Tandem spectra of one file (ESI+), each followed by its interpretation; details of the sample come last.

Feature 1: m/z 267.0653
strong (>30%): 267.0649 [C16H11O4+ (precursor)]
medium (5-30%): 157.0641 213.0540 [C13H9O3+ loss of C3H2O] 239.0698 [C15H11O3+ loss of CO]
weak (<5%): 165.0697 [C13H9+ loss of C3H2O4] 171.0436 [C11H7O2+ loss of C5H4O2] 195.8783 211.0758 246.2626
Call: Composition C16H11O4+; not identified further. Confidence 1.00. tR 440 s.

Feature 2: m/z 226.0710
strong (>30%): 136.0753 [C8H10NO+ loss of C2H2O4] 152.0702 [C8H10NO2+ loss of C2H2O3] 180.0652 [C9H10NO3+ loss of CH2O2]
medium (5-30%): 110.0595 [C6H8NO+ loss of C4H4O4] 134.0595 [C8H8NO+ loss of C2H4O4] 139.0022 140.0701 [C7H10NO2+ loss of C3H2O3] 154.0858 [C8H12NO2+ loss of C2O3] 162.0545 [C9H8NO2+ loss of CH2O2 + H2O] 182.0807 [C9H12NO3+ loss of CO2]
Call: Likely formula C10H11NO5 ([M+H]+, ion C10H12NO5+). Confidence 0.90. tR 291 s.

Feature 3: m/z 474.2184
strong (>30%): 103.0748 [C5H11O2+] 131.0697 [C6H11O3+] 145.0854 [C7H13O3+] 163.0959 [C7H15O4+] 345.1304
medium (5-30%): 85.0641 [C5H9O+] 97.0280 [C5H5O2+] 115.0386 [C5H7O3+] 117.0904 [C6H13O2+] 127.0749 [C7H11O2+]
Call: Likely formula C18H32O13 ([M+NH4]+, ion C18H36NO13+). Confidence 0.97. tR 305 s.

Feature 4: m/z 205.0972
strong (>30%): 118.0647 [C8H8N+ (piece *c1c[nH]c2ccccc12)] 146.0597 [C9H8NO+ loss of C2H5NO]
medium (5-30%): 132.0804 [C9H10N+ (piece *Cc1c[nH]c2ccccc12)] 142.0648 [C10H8N+ loss of CH5NO2] 143.0726 [C10H9N+•] 144.0804 [C10H10N+ loss of CH3NO2] 159.0914 [C10H11N2+ tryptophan immonium] 170.0596 [C11H8NO+ loss of H2O + NH3] 188.0701 [C11H10NO2+ loss of NH3]
weak (<5%): 117.0694 [C9H9+ loss of C2H4N2O2]
Call: [M+H]+ of Tryptophan (C11H12N2O2); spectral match. NC(Cc1c[nH]c2ccccc12)C(=O)O. tR 328 s.

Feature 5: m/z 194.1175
strong (>30%): 135.0437 [C8H7O2+ loss of C3H9N]
medium (5-30%): 107.0486 [C7H7O+ loss of C4H9NO] 132.8983 176.1176 194.1163 [C11H16NO2+ (precursor)]
weak (<5%): 142.9768
Call: Composition C11H16NO2+; not identified further. Confidence 0.99. tR 339 s.

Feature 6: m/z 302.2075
strong (>30%): 86.0960 [C5H12N+] 143.1175 [C7H15N2O+ loss of C7H13NO3]
medium (5-30%): 132.1015 [C6H14NO2+ loss of C8H14N2O2] 157.1333 [C8H17N2O+ loss of C6H11NO3]
weak (<5%): 92.9603 157.1210 [C9H17O2+ loss of C5H11N3O2] 208.7662 245.2663
Call: Likely formula C14H27N3O4 ([M+H]+, ion C14H28N3O4+). Confidence 0.95. tR 440 s.
Chance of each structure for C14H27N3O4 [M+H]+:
  Ala-Val-Leu, CC(C)CC(NC(=O)C(NC(=O)C(C)N)C(C)C)C(=O)O: 9%
  Ala-Val-Ile, CCC(C)C(NC(=O)C(NC(=O)C(C)N)C(C)C)C(=O)O: 6%
  none of these: 85%

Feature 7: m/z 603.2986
strong (>30%): 86.0960 [C5H12N+] 230.0770 [C8H12N3O5+] 343.1617 [C16H25NO7+•]
medium (5-30%): 184.0717 [C7H10N3O3+] 185.0554 [C7H9N2O4+] 199.1805 [C11H23N2O+] 202.0819 [C7H12N3O4+] 284.1234 [C12H18N3O5+] 308.1259 326.1320
Call: Likely formula C25H42N6O11 ([M+H]+, ion C25H43N6O11+). Confidence 0.99. tR 431 s.

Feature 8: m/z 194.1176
strong (>30%): 135.0437 [C8H7O2+ loss of C3H9N] 176.1180
medium (5-30%): 107.0486 [C7H7O+ loss of C4H9NO] 143.8765
weak (<5%): 107.0560
Call: Composition C11H16NO2+; not identified further. Confidence 0.99. tR 343 s.

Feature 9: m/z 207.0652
strong (>30%): 121.0279 [C7H5O2+ loss of C4H6O2] 133.0643 [C9H9O+ loss of C2H2O3]
medium (5-30%): 91.0538 [C7H7+ loss of C4H4O4] 105.0695 [C8H9+ loss of C3H2O4] 119.0488 [C8H7O+ loss of C3H4O3] 146.0362 147.0435 [C9H7O2+ loss of C2H4O2] 149.0226 [C8H5O3+ loss of C3H6O] 161.0595 [C10H9O2+ loss of CH2O2] 171.0561
Call: Likely formula C11H10O4 ([M+H]+, ion C11H11O4+). Confidence 0.70. tR 392 s.
Chance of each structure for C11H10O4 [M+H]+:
  2-methyl-4-oxo-3H-chromene-2-carboxylic acid, CC1(C(=O)O)CC(=O)c2ccccc2O1: 7%
  O=C1CCC(C(=O)c2ccc(O)cc2)O1 (in silico): 3%
  none of these: 90%

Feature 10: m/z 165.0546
strong (>30%): 95.0486 [C6H7O+ loss of C3H2O2] 123.0435 [C7H7O2+ loss of C2H2O]
medium (5-30%): 91.0538 [C7H7+ loss of C2H2O3] 105.0441 118.9625 119.0488 [C8H7O+ loss of CH2O2]
weak (<5%): 103.0543 147.0437 [C9H7O2+ loss of H2O]
Call: Composition C9H9O3+; not identified further. Confidence 1.00. tR 274 s.

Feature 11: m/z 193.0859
strong (>30%): 135.0437 [C8H7O2+ loss of C3H6O]
medium (5-30%): 105.9927 107.0488 [C7H7O+ loss of C4H6O2] 118.9539 147.9572
Call: Likely formula C11H12O3 ([M+H]+, ion C11H13O3+). Confidence 0.90. tR 391 s.
Chance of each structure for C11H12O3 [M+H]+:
  Piperonyl acetone, CC(=O)CCc1ccc2c(c1)OCO2: 26%
  Helional, CC(C=O)Cc1ccc2c(c1)OCO2: 5%
  none of these: 69%

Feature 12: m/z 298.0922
strong (>30%): 109.0644 [C7H9O+ loss of C6H7NO6] 119.0487 [C8H7O+ loss of C5H9NO6] 137.0594 [C8H9O2+ loss of C5H7NO5] 147.0437 [C9H7O2+ loss of C4H9NO5]
medium (5-30%): 81.0694 [C6H9+] 88.0391 [C3H6NO2+] 91.0538 [C7H7+] 93.0694 [C7H9+] 95.0491 [C6H7O+] 134.0442 [C4H8NO4+ loss of C9H8O3]
Call: Composition C13H16NO7+; not identified further. Confidence 0.99. tR 370 s.

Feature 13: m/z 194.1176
strong (>30%): 89.0382 [C7H5+ loss of C4H11NO2] 117.0330 [C8H5O+ loss of C3H11NO] 145.0280 149.0593 [C9H9O2+ loss of C2H7N]
medium (5-30%): 134.0358 [C8H6O2+•] 135.0435 [C8H7O2+ loss of C3H9N] 163.0385 177.0543
weak (<5%): 136.0472 162.0310
Call: Composition C11H16NO2+; not identified further. Confidence 0.99. tR 438 s.

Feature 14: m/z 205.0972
strong (>30%): 118.0649 [C8H8N+ (piece *c1c[nH]c2ccccc12)] 146.0600 [C9H8NO+ loss of C2H5NO]
medium (5-30%): 132.0806 [C9H10N+ (piece *Cc1c[nH]c2ccccc12)] 142.0650 [C10H8N+ loss of CH5NO2] 143.0728 [C10H9N+•] 144.0806 [C10H10N+ loss of CH3NO2] 159.0916 [C10H11N2+ tryptophan immonium] 170.0599 [C11H8NO+ loss of H2O + NH3] 188.0705 [C11H10NO2+ loss of NH3]
weak (<5%): 130.0649 [C9H8N+ indolylmethyl (quinolinium)]
Call: Putatively Tryptophan (C11H12N2O2, [M+H]+): NC(Cc1c[nH]c2ccccc12)C(=O)O. tR 338 s.

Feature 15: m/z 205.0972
strong (>30%): 118.0651 [C8H8N+ (piece *c1c[nH]c2ccccc12)] 146.0602 [C9H8NO+ loss of C2H5NO]
medium (5-30%): 132.0808 [C9H10N+ (piece *Cc1c[nH]c2ccccc12)] 142.0652 [C10H8N+ loss of CH5NO2] 143.0730 [C10H9N+•] 144.0808 [C10H10N+ loss of CH3NO2] 159.0918 [C10H11N2+ tryptophan immonium] 170.0601 [C11H8NO+ loss of H2O + NH3] 188.0707 [C11H10NO2+ loss of NH3]
weak (<5%): 130.0651 [C9H8N+ indolylmethyl (quinolinium)]
Call: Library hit: Tryptophan; C11H12N2O2; [M+H]+; NC(Cc1c[nH]c2ccccc12)C(=O)O. No standard was run, so an isomer is possible. tR 341 s.

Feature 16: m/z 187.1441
strong (>30%): 97.0755 [C5H9N2+ loss of C4H10O2] 97.0881 112.0990 114.0908 [C6H12NO+ loss of C3H7NO]
medium (5-30%): 81.0569 83.0488 [C5H7O+ loss of C4H12N2O] 96.0801 [C6H10N+ loss of C3H9NO2] 111.0910 [C6H11N2+ loss of C3H8O2] 122.0959 [C8H12N+ loss of CH7NO2] 154.1223
Call: Likely formula C9H18N2O2 ([M+H]+, ion C9H19N2O2+). Confidence 0.91. tR 270 s.

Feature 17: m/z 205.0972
strong (>30%): 118.0652 [C8H8N+ (piece *c1c[nH]c2ccccc12)] 146.0602 [C9H8NO+ loss of C2H5NO]
medium (5-30%): 132.0809 [C9H10N+ (piece *Cc1c[nH]c2ccccc12)] 142.0653 [C10H8N+ loss of CH5NO2] 143.0731 144.0809 [C10H10N+ loss of CH3NO2] 159.0919 [C10H11N2+ tryptophan immonium] 170.0602 [C11H8NO+ loss of H2O + NH3] 188.0708 [C11H10NO2+ loss of NH3]
weak (<5%): 130.0652 [C9H8N+ indolylmethyl (quinolinium)]
Call: Level 2: Tryptophan | C11H12N2O2 | [M+H]+ | NC(Cc1c[nH]c2ccccc12)C(=O)O Isomers are not excluded. tR 345 s.

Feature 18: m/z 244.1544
strong (>30%): 85.0280 [C4H5O2+ loss of C8H17NO2]
medium (5-30%): 83.0490 [C5H7O+ loss of C7H15NO3] 86.0960 [C5H12N+ loss of C7H10O4] 94.0941
weak (<5%): 116.9092 122.9996
Call: Composition C12H22NO4+; not identified further. Confidence 0.98. tR 382 s.

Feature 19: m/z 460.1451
strong (>30%): 137.0592 [C8H9O2+] 165.0542 [C9H9O3+]
medium (5-30%): 81.0697 [C6H9+] 93.0694 [C7H9+] 109.0643 [C7H9O+] 119.0485 [C8H7O+] 147.0437 [C9H7O2+]
Call: C19H26NO12+ fits the precursor and fragments; [M+NH4]+ of C19H22O12. Structure not assigned. tR 352 s.

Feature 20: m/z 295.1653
strong (>30%): 136.0754 [C8H10NO+ loss of C7H13NO3]
medium (5-30%): 91.0538 [C7H7+] 119.0487 [C8H7O+ loss of C7H16N2O3]
weak (<5%): 86.0960 [C5H12N+]
Call: [M+H]+ of C15H22N2O4: H-Tyr-Leu-OH, CC(C)CC(NC(=O)C(N)Cc1ccc(O)cc1)C(=O)O, or an isomer much like it. Class: Carboxylic acids and derivatives. Confidence 0.95. tR 413 s.
Chance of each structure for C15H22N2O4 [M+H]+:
  H-Tyr-Leu-OH, CC(C)CC(NC(=O)C(N)Cc1ccc(O)cc1)C(=O)O: 33%
  H-Tyr-Ile-OH, CCC(C)C(NC(=O)C(N)Cc1ccc(O)cc1)C(=O)O: 9%
  none of these: 58%

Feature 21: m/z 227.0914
strong (>30%): 140.0464 [C7H8O3+•] 181.0492 [C9H9O4+ loss of C2H6O]
medium (5-30%): 171.0648 [C8H11O4+ loss of C3H4O]
weak (<5%): 95.0487 [C6H7O+ loss of C5H8O4] 123.0434 125.0227 153.0543 155.0701 179.0701 181.0861
Call: Composition C11H15O5+; not identified further. Confidence 1.00. tR 418 s.

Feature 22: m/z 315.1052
strong (>30%): 315.1048 [C12H20NaO8+ (precursor)]
medium (5-30%): 153.0517 [C6H10NaO3+ loss of C6H10O5] 185.0417 [C6H10NaO5+ loss of C6H10O3] 203.0515 [C6H12NaO6+ loss of C6H8O2]
weak (<5%): 242.2230
Call: Likely formula C12H20O8 ([M+Na]+, ion C12H20NaO8+). Confidence 0.99. tR 267 s.

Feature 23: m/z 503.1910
strong (>30%): 137.0593 [C8H9O2+] 175.0751 [C11H11O2+] 251.1069 [C17H15O2+] 279.1016 [C18H15O3+]
medium (5-30%): 161.0589 [C10H9O2+] 187.0750 [C12H11O2+] 199.0750 [C13H11O2+] 291.1019 311.1276 [C19H19O4+ loss of C7H12O6] 323.1266 [C20H19O4+ loss of C6H12O6]
Call: Composition C26H31O10+; not identified further. Confidence 1.00. tR 428 s.

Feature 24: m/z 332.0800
strong (>30%): 165.0783 [C9H11NO2+•] 205.0318 [C11H9O2S+ loss of C2H9NO5] 209.0268 [C10H9O3S+ loss of C3H9NO4] 222.0585 [C11H12NO2S+ loss of C2H6O5] 286.0750
medium (5-30%): 162.0370 [C9H8NS+ loss of C4H10O7] 164.0165 [C8H6NOS+ loss of C5H12O6] 226.0297 [C10H10O4S+•] 251.0376 269.0482
Call: Likely formula C13H17NO7S ([M+H]+, ion C13H18NO7S+). Confidence 0.93. tR 278 s.
Chance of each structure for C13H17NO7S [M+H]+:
  COc1cc(CC(N)C(=O)O)cc(SCC(O)C(=O)O)c1O (in silico): 12%
  COc1c(O)cc(CC(N)C(=O)O)cc1SCC(O)C(=O)O (in silico): 6%
  none of these: 82%

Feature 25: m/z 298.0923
strong (>30%): 81.0695 [C6H9+] 109.0643 [C7H9O+ loss of C6H7NO6] 119.0486 [C8H7O+ loss of C5H9NO6] 137.0593 [C8H9O2+ loss of C5H7NO5]
medium (5-30%): 91.0538 [C7H7+] 93.0695 [C7H9+] 95.0487 [C6H7O+] 121.0642 [C8H9O+ loss of C5H7NO6] 165.0543 [C9H9O3+ loss of C4H7NO4] 246.8969
Call: Composition C13H16NO7+; not identified further. Class: Carboxylic acids and derivatives. Confidence 0.99. tR 352 s.

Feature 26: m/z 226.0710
strong (>30%): 136.0753 [C8H10NO+ loss of C2H2O4] 152.0701 [C8H10NO2+ loss of C2H2O3] 180.0652 [C9H10NO3+ loss of CH2O2]
medium (5-30%): 108.0803 [C7H10N+ loss of C3H2O5] 110.0595 [C6H8NO+ loss of C4H4O4] 134.0595 [C8H8NO+ loss of C2H4O4] 139.0022 154.0855 [C8H12NO2+ loss of C2O3] 162.0544 [C9H8NO2+ loss of CH2O2 + H2O] 182.0812 [C9H12NO3+ loss of CO2]
Call: Likely formula C10H11NO5 ([M+H]+, ion C10H12NO5+). Confidence 0.90. tR 288 s.

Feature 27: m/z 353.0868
strong (>30%): 139.0385 [C7H7O3+] 177.0542 [C10H9O3+ loss of C6H8O6] 199.0387 [C12H7O3+ loss of C4H10O6] 203.0697 [C12H11O3+ loss of C4H6O6] 217.0494 [C12H9O4+ loss of C4H8O5] 231.0647 [C13H11O4+ loss of C3H6O5] 249.0755 [C13H13O5+ loss of C3H4O4]
medium (5-30%): 111.0435 [C6H7O2+] 147.0436 [C9H7O2+] 161.0589 [C10H9O2+ loss of C6H8O7]
Call: Likely formula C16H16O9 ([M+H]+, ion C16H17O9+). Confidence 0.87. tR 354 s.

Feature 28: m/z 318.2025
strong (>30%): 159.1126 [C7H15N2O2+ loss of C7H13NO3]
medium (5-30%): 86.0961 [C5H12N+] 87.0550 [C3H7N2O+] 114.0911 [C6H12NO+]
weak (<5%): 85.8727 106.1252
Call: Likely formula C14H27N3O5 ([M+H]+, ion C14H28N3O5+). Confidence 0.96. tR 433 s.
Chance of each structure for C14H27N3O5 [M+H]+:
  Ser-Val-Leu, CC(C)CC(NC(=O)C(NC(=O)C(N)CO)C(C)C)C(=O)O: 14%
  Ser-Val-Ile, CCC(C)C(NC(=O)C(NC(=O)C(N)CO)C(C)C)C(=O)O: 12%
  none of these: 74%

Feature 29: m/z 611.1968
strong (>30%): 121.0279 [C7H5O2+] 287.0549 [C15H11O6+]
medium (5-30%): 287.0891 449.1086
weak (<5%): 551.0211
Call: Composition C28H35O15+; not identified further. Confidence 0.98. tR 429 s.

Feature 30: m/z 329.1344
strong (>30%): 132.0439 [C8H6NO+ loss of C6H15NO6]
medium (5-30%): 85.0280 [C4H5O2+] 123.0436 [C7H7O2+]
weak (<5%): 97.0278 [C5H5O2+] 260.0284
Call: Likely formula C14H17NO7 ([M+NH4]+, ion C14H21N2O7+). Confidence 1.00. tR 345 s.
Chance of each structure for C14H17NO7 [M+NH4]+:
  Dhurrin, N#CC(OC1OC(CO)C(O)C(O)C1O)c1ccc(O)cc1: 57%
  none of these: 43%

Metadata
Species: Sorghum bicolor
Mass spectrometer: Orbitrap Fusion
Preparation in this study: Roots ground under dry ice, methanol-chloroform-water extraction, polar phase concentrated 5x; Acquity HSS T3 UPLC, water/acetonitrile with formic acid, Orbitrap Fusion, positive ESI, data-dependent HCD MS2.
Study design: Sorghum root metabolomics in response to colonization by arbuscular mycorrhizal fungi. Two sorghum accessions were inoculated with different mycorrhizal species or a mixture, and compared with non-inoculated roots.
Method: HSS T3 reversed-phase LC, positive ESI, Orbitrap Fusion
Strain: accession PI56
Material: root
Data set: Sorghum Root Metabolomics
